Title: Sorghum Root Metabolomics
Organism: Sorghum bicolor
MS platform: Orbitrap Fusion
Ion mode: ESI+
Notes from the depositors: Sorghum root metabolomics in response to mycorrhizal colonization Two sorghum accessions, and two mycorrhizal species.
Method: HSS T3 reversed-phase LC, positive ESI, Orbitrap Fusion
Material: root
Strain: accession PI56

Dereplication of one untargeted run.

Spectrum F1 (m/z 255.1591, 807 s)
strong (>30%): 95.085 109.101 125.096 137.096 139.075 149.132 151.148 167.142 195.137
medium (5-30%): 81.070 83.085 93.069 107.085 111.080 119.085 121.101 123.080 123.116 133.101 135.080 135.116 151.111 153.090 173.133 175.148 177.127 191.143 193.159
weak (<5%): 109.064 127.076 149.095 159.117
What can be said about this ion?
The ion is C14H23O4+.
Fragment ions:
- 81.070 = C6H9+ (C8H14O4 lost)
- 83.085 = C6H11+ (C8H12O4 lost)
- 93.069 = C7H9+ (C7H14O4 lost)
- 95.085 = C7H11+ (C7H12O4 lost)
- 107.085 = C8H11+ (C6H12O4 lost)
- 109.064 = C7H9O+ (C7H14O3 lost)
- 109.101 = C8H13+ (C6H10O4 lost)
- 111.080 = C7H11O+ (C7H12O3 lost)
- 119.085 = C9H11+ (C5H12O4 lost)
- 121.101 = C9H13+ (C5H10O4 lost)
- 123.080 = C8H11O+ (C6H12O3 lost)
- 123.116 = C9H15+ (C5H8O4 lost)
- 125.096 = C8H13O+ (C6H10O3 lost)
- 133.101 = C10H13+ (C4H10O4 lost)
- 135.080 = C9H11O+ (C5H12O3 lost)
- 135.116 = C10H15+ (C4H8O4 lost)
- 137.096 = C9H13O+ (C5H10O3 lost)
- 139.075 = C8H11O2+ (C6H12O2 lost)
- 149.132 = C11H17+ (C3H6O4 lost)
- 151.111 = C10H15O+ (C4H8O3 lost)
- 151.148 = C11H19+ (C3H4O4 lost)
- 153.090 = C9H13O2+ (C5H10O2 lost)
- 167.142 = C11H19O+ (C3H4O3 lost)
- 173.133 = C13H17+ (CH6O4 lost)
- 175.148 = C13H19+ (CH4O4 lost)
- 177.127 = C12H17O+ (C2H6O3 lost)
- 191.143 = C13H19O+ (CH2O2 + H2O lost)
- 193.159 = C13H21O+ (CH2O3 lost)
- 195.137 = C12H19O2+ (C2H4O2 lost)

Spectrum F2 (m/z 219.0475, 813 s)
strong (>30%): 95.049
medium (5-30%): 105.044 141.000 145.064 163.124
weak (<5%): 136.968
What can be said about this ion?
Diphenylsulfone, O=S(=O)(c1ccccc1)c1ccccc1; C12H10O2S, [M+H]+. No standard was run. Likely class: Benzene and substituted derivatives.
Fragment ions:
- 95.049 = C6H7O+ (C6H4OS lost)
- 141.000 = C6H5O2S+ (piece *S(=O)(=O)c1ccccc1)
- 145.064 = C10H9O+ (C2H2OS lost)
Structure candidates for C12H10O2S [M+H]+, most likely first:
- Diphenylsulfone, O=S(=O)(c1ccccc1)c1ccccc1: 0.96
- something else: 0.04

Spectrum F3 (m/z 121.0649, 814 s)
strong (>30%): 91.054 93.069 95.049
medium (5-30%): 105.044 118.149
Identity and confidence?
The ion is C8H9O+. Possibly formed in the source.
Fragment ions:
- 91.054 = C7H7+ (CH2O lost)
- 93.069 = C7H9+ (CO lost)
- 95.049 = C6H7O+ (C2H2 lost)

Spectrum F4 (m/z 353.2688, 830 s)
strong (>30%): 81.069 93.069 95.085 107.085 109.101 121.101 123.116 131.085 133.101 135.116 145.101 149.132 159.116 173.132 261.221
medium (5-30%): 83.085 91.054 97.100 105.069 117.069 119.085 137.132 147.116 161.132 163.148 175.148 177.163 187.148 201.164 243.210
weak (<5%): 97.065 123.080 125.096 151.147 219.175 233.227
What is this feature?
Lipid MG 18:3 (C21H36O4, [M+H]+); chains and positions are not fixed.
Fragment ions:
- 81.069 = C6H9+
- 83.085 = C6H11+
- 91.054 = C7H7+
- 93.069 = C7H9+
- 95.085 = C7H11+
- 97.100 = C7H13+
- 105.069 = C8H9+
- 107.085 = C8H11+
- 109.101 = C8H13+
- 117.069 = C9H9+
- 119.085 = C9H11+
- 121.101 = C9H13+
- 123.116 = C9H15+
- 131.085 = C10H11+
- 133.101 = C10H13+
- 135.116 = C10H15+
- 137.132 = C10H17+
- 145.101 = C11H13+
- 147.116 = C11H15+
- 149.132 = C11H17+
- 159.116 = C12H15+ (C9H22O4 lost)
- 161.132 = C12H17+ (C9H20O4 lost)
- 163.148 = C12H19+ (C9H18O4 lost)
- 173.132 = C13H17+ (C8H20O4 lost)
- 175.148 = C13H19+ (C8H18O4 lost)
- 177.163 = C13H21+ (C8H16O4 lost)
- 187.148 = C14H19+ (C7H18O4 lost)
- 243.210 = C18H27+ (C3H10O4 lost)
- 261.221 = C18H29O+ (C3H8O3 lost)

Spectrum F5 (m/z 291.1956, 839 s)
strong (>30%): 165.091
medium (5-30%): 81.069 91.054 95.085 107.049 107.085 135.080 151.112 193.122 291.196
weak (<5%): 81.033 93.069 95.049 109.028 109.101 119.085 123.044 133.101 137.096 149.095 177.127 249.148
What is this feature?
The ion is C18H27O3+.
Fragment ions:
- 81.069 = C6H9+
- 91.054 = C7H7+
- 93.069 = C7H9+ (C11H18O3 lost)
- 95.085 = C7H11+ (C11H16O3 lost)
- 107.049 = C7H7O+ (C11H20O2 lost)
- 107.085 = C8H11+ (C10H16O3 lost)
- 109.028 = C6H5O2+ (C12H22O lost)
- 109.101 = C8H13+ (C10H14O3 lost)
- 119.085 = C9H11+ (C9H16O3 lost)
- 123.044 = C7H7O2+ (C11H20O lost)
- 135.080 = C9H11O+ (C9H16O2 lost)
- 137.096 = C9H13O+ (C9H14O2 lost)
- 151.112 = C10H15O+ (C8H12O2 lost)
- 165.091 = C10H13O2+ (C8H14O lost)
- 193.122 = C12H17O2+ (C6H10O lost)
- 291.196 = precursor

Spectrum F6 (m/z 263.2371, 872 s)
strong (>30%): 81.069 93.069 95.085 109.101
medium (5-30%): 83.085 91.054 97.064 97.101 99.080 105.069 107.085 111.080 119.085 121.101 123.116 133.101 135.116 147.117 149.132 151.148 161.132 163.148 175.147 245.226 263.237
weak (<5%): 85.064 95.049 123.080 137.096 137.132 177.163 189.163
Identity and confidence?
The ion is C18H31O+.
Fragment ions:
- 81.069 = C6H9+ (C12H22O lost)
- 83.085 = C6H11+ (C12H20O lost)
- 91.054 = C7H7+ (C11H24O lost)
- 93.069 = C7H9+ (C11H22O lost)
- 95.085 = C7H11+ (C11H20O lost)
- 97.064 = C6H9O+ (C12H22 lost)
- 97.101 = C7H13+ (C11H18O lost)
- 99.080 = C6H11O+ (C12H20 lost)
- 105.069 = C8H9+ (C10H22O lost)
- 107.085 = C8H11+ (C10H20O lost)
- 109.101 = C8H13+ (C10H18O lost)
- 111.080 = C7H11O+ (C11H20 lost)
- 119.085 = C9H11+ (C9H20O lost)
- 121.101 = C9H13+ (C9H18O lost)
- 123.080 = C8H11O+ (C10H20 lost)
- 123.116 = C9H15+ (C9H16O lost)
- 133.101 = C10H13+ (C8H18O lost)
- 135.116 = C10H15+ (C8H16O lost)
- 137.096 = C9H13O+ (C9H18 lost)
- 137.132 = C10H17+ (C8H14O lost)
- 147.117 = C11H15+ (C7H16O lost)
- 149.132 = C11H17+ (C7H14O lost)
- 151.148 = C11H19+ (C7H12O lost)
- 161.132 = C12H17+ (C6H14O lost)
- 163.148 = C12H19+ (C6H12O lost)
- 175.147 = C13H19+ (C5H12O lost)
- 245.226 = C18H29+ (H2O lost)
- 263.237 = precursor

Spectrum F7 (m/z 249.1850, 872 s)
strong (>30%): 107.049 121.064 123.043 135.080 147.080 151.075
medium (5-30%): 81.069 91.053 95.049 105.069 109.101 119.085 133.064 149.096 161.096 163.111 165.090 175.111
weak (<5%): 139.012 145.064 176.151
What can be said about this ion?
Likely formula C16H24O2 ([M+H]+, ion C16H25O2+).
Fragment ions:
- 81.069 = C6H9+ (C10H16O2 lost)
- 91.053 = C7H7+ (C9H18O2 lost)
- 95.049 = C6H7O+ (C10H18O lost)
- 105.069 = C8H9+ (C8H16O2 lost)
- 107.049 = C7H7O+ (C9H18O lost)
- 109.101 = C8H13+ (C8H12O2 lost)
- 119.085 = C9H11+ (C7H14O2 lost)
- 121.064 = C8H9O+ (C8H16O lost)
- 123.043 = C7H7O2+ (C9H18 lost)
- 133.064 = C9H9O+ (C7H16O lost)
- 135.080 = C9H11O+ (C7H14O lost)
- 147.080 = C10H11O+ (C6H14O lost)
- 149.096 = C10H13O+ (C6H12O lost)
- 151.075 = C9H11O2+ (C7H14 lost)
- 161.096 = C11H13O+ (C5H12O lost)
- 163.111 = C11H15O+ (C5H10O lost)
- 165.090 = C10H13O2+ (C6H12 lost)
- 175.111 = C12H15O+ (C4H10O lost)

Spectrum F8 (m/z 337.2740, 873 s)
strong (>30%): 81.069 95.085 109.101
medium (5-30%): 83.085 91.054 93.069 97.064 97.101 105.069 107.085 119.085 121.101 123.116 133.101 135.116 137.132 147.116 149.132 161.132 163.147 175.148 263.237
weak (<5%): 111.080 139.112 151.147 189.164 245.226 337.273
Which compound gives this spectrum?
The ion is C21H37O3+.
Fragment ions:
- 81.069 = C6H9+
- 83.085 = C6H11+
- 91.054 = C7H7+
- 93.069 = C7H9+
- 95.085 = C7H11+
- 97.064 = C6H9O+
- 97.101 = C7H13+
- 105.069 = C8H9+
- 107.085 = C8H11+
- 109.101 = C8H13+
- 111.080 = C7H11O+
- 119.085 = C9H11+
- 121.101 = C9H13+
- 123.116 = C9H15+
- 133.101 = C10H13+
- 135.116 = C10H15+
- 137.132 = C10H17+
- 147.116 = C11H15+ (C10H22O3 lost)
- 149.132 = C11H17+ (C10H20O3 lost)
- 161.132 = C12H17+ (C9H20O3 lost)
- 163.147 = C12H19+ (C9H18O3 lost)
- 175.148 = C13H19+ (C8H18O3 lost)
- 337.273 = precursor

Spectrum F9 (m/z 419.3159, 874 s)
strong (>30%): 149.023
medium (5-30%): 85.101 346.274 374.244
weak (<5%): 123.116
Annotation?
Likely formula C26H42O4 ([M+H]+, ion C26H43O4+).
Fragment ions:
- 85.101 = C6H13+
- 123.116 = C9H15+
- 149.023 = C8H5O3+
Structure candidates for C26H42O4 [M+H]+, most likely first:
- Diisononyl phthalate, CC(C)CCCCCCOC(=O)c1ccccc1C(=O)OCCCCCCC(C)C: 0.30
- 2-(16-methylheptadecoxycarbonyl)benzoic acid, CC(C)CCCCCCCCCCCCCCCOC(=O)c1ccccc1C(=O)O: 0.06
- 2-octadecoxycarbonylbenzoic acid, CCCCCCCCCCCCCCCCCCOC(=O)c1ccccc1C(=O)O: 0.06
- Octyl decyl phthalate, CCCCCCCCCCOC(=O)c1ccccc1C(=O)OCCCCCCCC: 0.06
- Dinonyl phthalate, CCCCCCCCCOC(=O)c1ccccc1C(=O)OCCCCCCCCC: 0.04
- something else: 0.48

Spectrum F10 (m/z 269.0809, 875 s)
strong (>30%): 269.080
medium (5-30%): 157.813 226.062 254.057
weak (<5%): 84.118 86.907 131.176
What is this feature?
Likely formula C16H12O4 ([M+H]+, ion C16H13O4+).
Fragment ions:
- 226.062 = C14H10O3+•
- 254.057 = C15H10O4+•
- 269.080 = precursor

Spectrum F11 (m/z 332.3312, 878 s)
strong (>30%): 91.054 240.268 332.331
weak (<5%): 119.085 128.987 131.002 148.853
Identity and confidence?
The ion is C23H42N+.
Fragment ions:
- 91.054 = C7H7+
- 119.085 = C9H11+
- 240.268 = C16H34N+ (C7H8 lost)
- 332.331 = precursor

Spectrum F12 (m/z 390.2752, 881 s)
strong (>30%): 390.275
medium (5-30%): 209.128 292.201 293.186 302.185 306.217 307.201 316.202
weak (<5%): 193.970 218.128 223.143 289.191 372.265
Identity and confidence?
The ion is C22H36N3O3+.
Fragment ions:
- 209.128 = C11H17N2O2+ (C11H19NO lost)
- 218.128 = C12H16N3O+ (C10H20O2 lost)
- 223.143 = C12H19N2O2+ (C10H17NO lost)
- 289.191 = C17H25N2O2+ (C5H11NO lost)
- 292.201 = C16H26N3O2+ (C6H10O lost)
- 293.186 = C16H25N2O3+ (C6H11N lost)
- 302.185 = C17H24N3O2+ (C5H12O lost)
- 306.217 = C19H30O3+•
- 307.201 = C17H27N2O3+ (C5H9N lost)
- 316.202 = C20H28O3+•
- 390.275 = precursor

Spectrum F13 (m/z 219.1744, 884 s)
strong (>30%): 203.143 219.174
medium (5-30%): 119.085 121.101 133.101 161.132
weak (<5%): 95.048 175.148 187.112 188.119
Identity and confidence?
The ion is C15H23O+.
Fragment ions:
- 119.085 = C9H11+ (C6H12O lost)
- 121.101 = C9H13+ (C6H10O lost)
- 133.101 = C10H13+ (C5H10O lost)
- 161.132 = C12H17+ (C3H6O lost)
- 175.148 = C13H19+ (C2H4O lost)
- 203.143 = C14H19O+ (CH4 lost)
- 219.174 = precursor

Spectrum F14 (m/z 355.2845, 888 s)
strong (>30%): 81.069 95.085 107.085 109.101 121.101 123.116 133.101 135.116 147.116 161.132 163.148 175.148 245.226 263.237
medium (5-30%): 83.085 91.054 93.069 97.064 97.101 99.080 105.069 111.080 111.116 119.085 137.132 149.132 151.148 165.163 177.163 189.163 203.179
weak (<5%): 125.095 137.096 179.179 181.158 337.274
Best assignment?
The ion is C21H39O4+.
Fragment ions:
- 81.069 = C6H9+
- 83.085 = C6H11+
- 91.054 = C7H7+
- 93.069 = C7H9+
- 95.085 = C7H11+
- 97.064 = C6H9O+
- 97.101 = C7H13+
- 99.080 = C6H11O+
- 105.069 = C8H9+
- 107.085 = C8H11+
- 109.101 = C8H13+
- 111.080 = C7H11O+
- 111.116 = C8H15+
- 119.085 = C9H11+
- 121.101 = C9H13+
- 123.116 = C9H15+
- 133.101 = C10H13+
- 135.116 = C10H15+
- 137.096 = C9H13O+
- 137.132 = C10H17+
- 147.116 = C11H15+
- 149.132 = C11H17+
- 151.148 = C11H19+
- 161.132 = C12H17+ (C9H22O4 lost)
- 163.148 = C12H19+ (C9H20O4 lost)
- 165.163 = C12H21+ (C9H18O4 lost)
- 175.148 = C13H19+ (C8H20O4 lost)
- 177.163 = C13H21+ (C8H18O4 lost)
- 189.163 = C14H21+ (C7H18O4 lost)
- 245.226 = C18H29+ (C3H10O4 lost)
- 263.237 = C18H31O+ (C3H8O3 lost)

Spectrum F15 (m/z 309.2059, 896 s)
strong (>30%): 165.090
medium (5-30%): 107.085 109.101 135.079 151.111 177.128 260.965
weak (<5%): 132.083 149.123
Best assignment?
The ion is C18H29O4+.
Fragment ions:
- 107.085 = C8H11+
- 109.101 = C8H13+
- 135.079 = C9H11O+ (C9H18O3 lost)
- 151.111 = C10H15O+ (C8H14O3 lost)
- 165.090 = C10H13O2+ (C8H16O2 lost)

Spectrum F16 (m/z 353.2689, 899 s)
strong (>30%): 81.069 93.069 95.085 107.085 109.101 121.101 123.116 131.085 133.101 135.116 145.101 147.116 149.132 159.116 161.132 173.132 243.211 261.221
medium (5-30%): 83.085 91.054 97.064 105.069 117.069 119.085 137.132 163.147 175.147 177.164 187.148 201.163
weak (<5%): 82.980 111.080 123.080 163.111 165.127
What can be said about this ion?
The ion is C21H37O4+. Likely class: Fatty Acyls. Possibly formed in the source.
Fragment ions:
- 81.069 = C6H9+
- 83.085 = C6H11+
- 91.054 = C7H7+
- 93.069 = C7H9+
- 95.085 = C7H11+
- 97.064 = C6H9O+
- 105.069 = C8H9+
- 107.085 = C8H11+
- 109.101 = C8H13+
- 111.080 = C7H11O+
- 117.069 = C9H9+
- 119.085 = C9H11+
- 121.101 = C9H13+
- 123.116 = C9H15+
- 131.085 = C10H11+
- 133.101 = C10H13+
- 135.116 = C10H15+
- 137.132 = C10H17+
- 145.101 = C11H13+
- 147.116 = C11H15+
- 149.132 = C11H17+
- 159.116 = C12H15+ (C9H22O4 lost)
- 161.132 = C12H17+ (C9H20O4 lost)
- 163.147 = C12H19+ (C9H18O4 lost)
- 173.132 = C13H17+ (C8H20O4 lost)
- 175.147 = C13H19+ (C8H18O4 lost)
- 177.164 = C13H21+ (C8H16O4 lost)
- 187.148 = C14H19+ (C7H18O4 lost)
- 243.211 = C18H27+ (C3H10O4 lost)
- 261.221 = C18H29O+ (C3H8O3 lost)

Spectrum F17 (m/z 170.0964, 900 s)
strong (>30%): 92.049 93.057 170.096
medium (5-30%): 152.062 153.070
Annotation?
The ion is C12H12N+.
Fragment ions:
- 92.049 = C6H6N+ (C6H6 lost)
- 93.057 = C6H7N+•
- 153.070 = C12H9+ (NH3 lost)
- 170.096 = precursor

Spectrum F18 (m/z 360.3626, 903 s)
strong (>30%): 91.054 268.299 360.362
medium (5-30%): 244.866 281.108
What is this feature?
The ion is C25H46N+. Likely class: Benzene and substituted derivatives.
Fragment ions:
- 91.054 = C7H7+
- 268.299 = C18H38N+ (C7H8 lost)
- 360.362 = precursor
